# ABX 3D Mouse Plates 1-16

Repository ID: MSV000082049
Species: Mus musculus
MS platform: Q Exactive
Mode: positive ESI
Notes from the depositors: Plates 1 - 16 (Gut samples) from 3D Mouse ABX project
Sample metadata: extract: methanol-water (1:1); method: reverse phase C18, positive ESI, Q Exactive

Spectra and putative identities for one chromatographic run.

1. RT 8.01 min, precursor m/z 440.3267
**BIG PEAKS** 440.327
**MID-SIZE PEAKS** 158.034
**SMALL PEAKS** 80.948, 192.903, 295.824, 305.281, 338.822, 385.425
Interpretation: Unknown.

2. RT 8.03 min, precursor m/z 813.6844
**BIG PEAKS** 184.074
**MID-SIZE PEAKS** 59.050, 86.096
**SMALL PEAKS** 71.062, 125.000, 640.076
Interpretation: Lipid: SM 42:2;O2 (C47H93N2O6P, [M+H]+).
Assigned peaks: 59.050 C3H7O+; 86.096 C5H12N+; 184.074 C5H15NO4P+

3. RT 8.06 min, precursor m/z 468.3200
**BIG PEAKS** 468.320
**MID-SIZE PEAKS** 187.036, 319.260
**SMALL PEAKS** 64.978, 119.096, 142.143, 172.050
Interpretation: No confident match or formula.

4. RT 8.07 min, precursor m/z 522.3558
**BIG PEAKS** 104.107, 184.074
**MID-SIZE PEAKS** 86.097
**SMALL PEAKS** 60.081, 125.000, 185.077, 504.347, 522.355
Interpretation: Level 3: LPC 18:1 | C26H52NO7P | [M+H]+.
Assigned peaks: 86.097 C5H12N+; 104.107 C5H14NO+; 125.000 C2H6O4P+; 184.074 C5H15NO4P+; 522.355 C26H53NO7P+ (precursor)

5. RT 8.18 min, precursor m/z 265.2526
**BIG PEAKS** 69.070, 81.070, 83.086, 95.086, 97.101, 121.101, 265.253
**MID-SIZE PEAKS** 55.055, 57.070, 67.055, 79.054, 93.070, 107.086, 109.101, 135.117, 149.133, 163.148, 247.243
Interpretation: C18H34O2, seen as [M+H-H2O]+: FA 18:1.
Assigned peaks: 55.055 C4H7+; 57.070 C4H9+; 67.055 C5H7+ (C13H26O lost); 69.070 C5H9+ (C13H24O lost); 79.054 C6H7+ (C12H26O lost); 81.070 C6H9+ (C12H24O lost); 83.086 C6H11+ (C12H22O lost); 93.070 C7H9+ (C11H24O lost); 95.086 C7H11+ (C11H22O lost); 97.101 C7H13+ (C11H20O lost); 107.086 C8H11+ (C10H22O lost); 109.101 C8H13+ (C10H20O lost); 121.101 C9H13+ (C9H20O lost); 135.117 C10H15+ (C8H18O lost); 149.133 C11H17+ (C7H16O lost); 163.148 C12H19+ (C6H14O lost); 247.243 C18H31+ (H2O lost); 265.253 C18H33O+ (precursor)

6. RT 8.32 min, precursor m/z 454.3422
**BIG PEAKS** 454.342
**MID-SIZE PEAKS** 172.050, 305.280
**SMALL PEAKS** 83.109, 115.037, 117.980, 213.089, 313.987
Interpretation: Not annotated.

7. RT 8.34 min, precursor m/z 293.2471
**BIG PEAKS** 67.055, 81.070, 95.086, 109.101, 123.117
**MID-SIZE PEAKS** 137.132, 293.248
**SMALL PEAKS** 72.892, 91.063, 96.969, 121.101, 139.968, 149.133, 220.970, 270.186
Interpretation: Ion formula C19H33O2+; adduct and structure open. Likely class: Fatty Acyls.
Assigned peaks: 67.055 C5H7+; 81.070 C6H9+; 95.086 C7H11+ (C12H22O2 lost); 109.101 C8H13+ (C11H20O2 lost); 121.101 C9H13+ (C10H20O2 lost); 123.117 C9H15+ (C10H18O2 lost); 137.132 C10H17+ (C9H16O2 lost); 149.133 C11H17+ (C8H16O2 lost); 293.248 C19H33O2+ (precursor)

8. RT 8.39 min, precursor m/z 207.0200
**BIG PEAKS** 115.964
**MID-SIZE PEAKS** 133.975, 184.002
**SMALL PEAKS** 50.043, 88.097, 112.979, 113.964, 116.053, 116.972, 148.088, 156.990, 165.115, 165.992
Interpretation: Unassigned.
